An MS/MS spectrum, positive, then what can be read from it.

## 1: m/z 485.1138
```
107.967=0.07
223.060=0.06
225.060=0.04 "C11H13O3S+"
301.063=0.06
485.113=1.00 "C23H21F3N2NaO3S+ (precursor)"
```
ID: Ion formula C23H21F3N2NaO3S+; adduct and structure open. Another ion of the same compound would help confirm this. Elutes at 5.7 min.

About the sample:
Instrument: impact HD
Run type: blank
Data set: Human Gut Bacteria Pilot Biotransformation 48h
